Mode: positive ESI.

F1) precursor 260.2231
260.2231  1.00 = precursor
116.0713  0.54 = C5H10NO2+
102.0557  0.21 = C4H8NO2+
242.2126  0.04 = C14H28NO2+ (H2O lost)
214.2175  0.04 = C13H28NO+ (CH2O2 lost)
117.0751  0.02
120.0662  0.02 = C4H10NO3+
57.0708  0.02
88.0766  0.02
73.0294  0.02
103.0643  0.02
199.1702  0.02
71.0866  0.02
95.0863  0.02
72.0818  0.02
85.1020  0.01
212.9521  0.01
74.0609  0.01
243.2174  0.01
147.0658  0.01
81.0709  0.01
Call: C14H30NO3+; most likely C14H29NO3 as [M+H]+. No structure assigned. Estimated probability 0.87. Eluted at 210 s.

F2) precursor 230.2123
72.0818  1.00 = C4H10N+
185.1545  0.93 = C11H21O2+ (C2H7N lost)
230.2124  0.36 = precursor
90.0923  0.20 = C4H12NO+
186.1579  0.09
184.2070  0.07 = C12H26N+ (CH2O2 lost)
184.1342  0.06
174.1132  0.05
73.0851  0.03
95.0865  0.03
130.1232  0.03
71.0866  0.03
57.0709  0.03
141.1282  0.03
81.0709  0.03
212.2016  0.03
97.1019  0.02
83.0866  0.02
Call: C13H28NO2+; most likely C13H27NO2 as [M+H]+. No structure assigned. Estimated probability 0.85. Eluted at 210 s.

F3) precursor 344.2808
72.0818  1.00 = C4H10N+
299.2230  0.19 = C17H31O4+ (C2H7N lost)
73.0851  0.15
90.0922  0.15 = C4H12NO+
198.0853  0.14
197.0817  0.12
240.2330  0.11 = C15H30NO+
284.2599  0.10 = C17H34NO2+ (C2H4O2 lost)
169.0868  0.08 = C9H13O3+
344.2803  0.08 = precursor
283.2264  0.08
170.0906  0.07
58.0662  0.07 = C3H8N+
86.0609  0.07 = C4H8NO+
312.2897  0.06
99.0925  0.06
282.2442  0.05 = C17H32NO2+ (C2H6O2 lost)
95.0864  0.05 = C7H11+
81.0708  0.05 = C6H9+
109.1020  0.04 = C8H13+
121.1019  0.04 = C9H13+
263.1653  0.04
123.1176  0.04 = C9H15+
88.0765  0.04
281.1767  0.04
89.0606  0.03
294.2802  0.03
83.0864  0.03
Call: Ion formula C19H38NO4+; adduct and structure open. Estimated probability 1.00. Eluted at 211 s.

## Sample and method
Organism or sample type: Mus musculus
Instrument: Q Exactive Plus
Treatment: untreated control
Material: cells
Strain: Neuro-2a
Dose: 0
Project: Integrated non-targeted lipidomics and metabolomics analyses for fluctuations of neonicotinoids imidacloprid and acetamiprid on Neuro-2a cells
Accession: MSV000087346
